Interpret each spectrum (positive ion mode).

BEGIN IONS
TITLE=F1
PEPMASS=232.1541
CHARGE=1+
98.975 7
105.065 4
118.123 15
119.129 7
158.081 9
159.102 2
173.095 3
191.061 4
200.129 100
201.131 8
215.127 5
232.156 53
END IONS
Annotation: Composition C11H22NO4+; not identified further. Eluted at 3.2 min.
Fragment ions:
- m/z 232.156 precursor
- m/z 215.127 C11H19O4+ (NH3 lost)
- m/z 200.129 C10H18NO3+ (CH4O lost)
- m/z 158.081 C7H12NO3+ (C4H10O lost)
- m/z 118.123 C6H16NO+

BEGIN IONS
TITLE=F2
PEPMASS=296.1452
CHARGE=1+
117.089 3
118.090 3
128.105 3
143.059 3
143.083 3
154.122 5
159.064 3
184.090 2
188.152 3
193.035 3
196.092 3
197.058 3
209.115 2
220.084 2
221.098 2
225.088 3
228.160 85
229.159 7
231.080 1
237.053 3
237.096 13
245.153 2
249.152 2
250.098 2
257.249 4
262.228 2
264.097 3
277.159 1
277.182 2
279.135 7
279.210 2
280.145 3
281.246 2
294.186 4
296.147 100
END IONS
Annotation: Ion C13H23NNaO5+, likely [M+Na]+ of C13H23NO5; structure open. Another ion of the same compound would help confirm this. Eluted at 4.0 min.
Fragment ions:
- m/z 296.147 precursor
- m/z 228.160 C12H22NO3+ (CHNaO2 lost)
- m/z 154.122 C9H16NO+

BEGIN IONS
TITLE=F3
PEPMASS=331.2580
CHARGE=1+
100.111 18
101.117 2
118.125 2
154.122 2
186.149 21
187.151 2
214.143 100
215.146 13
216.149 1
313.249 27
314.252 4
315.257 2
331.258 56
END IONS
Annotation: Ion C17H35N2O4+, likely [M+H]+ of C17H34N2O4; structure open. Eluted at 3.7 min.
Fragment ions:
- m/z 331.258 precursor
- m/z 313.249 C17H33N2O3+ (H2O lost)
- m/z 214.143 C11H20NO3+
- m/z 186.149 C10H20NO2+
- m/z 100.111 C6H14N+

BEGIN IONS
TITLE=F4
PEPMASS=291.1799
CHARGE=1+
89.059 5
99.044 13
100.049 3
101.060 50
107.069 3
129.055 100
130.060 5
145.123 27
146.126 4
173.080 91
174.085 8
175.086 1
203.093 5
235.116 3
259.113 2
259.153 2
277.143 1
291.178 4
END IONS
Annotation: Ion C14H27O6+, likely [M+H]+ of C14H26O6; structure open. Eluted at 4.7 min.
Fragment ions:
- m/z 291.178 precursor
- m/z 173.080 C8H13O4+
- m/z 145.123 C8H17O2+
- m/z 129.055 C6H9O3+
- m/z 101.060 C5H9O2+
- m/z 99.044 C5H7O2+
- m/z 89.059 C4H9O2+

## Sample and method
Organism: Homo sapiens
Acquired on: maXis
Study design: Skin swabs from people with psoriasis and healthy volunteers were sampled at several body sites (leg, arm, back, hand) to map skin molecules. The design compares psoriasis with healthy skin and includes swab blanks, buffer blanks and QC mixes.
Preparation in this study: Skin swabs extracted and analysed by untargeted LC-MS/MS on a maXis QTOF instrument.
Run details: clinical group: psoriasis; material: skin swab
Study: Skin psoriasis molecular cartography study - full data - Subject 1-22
Tags: Skin, Psoriasis
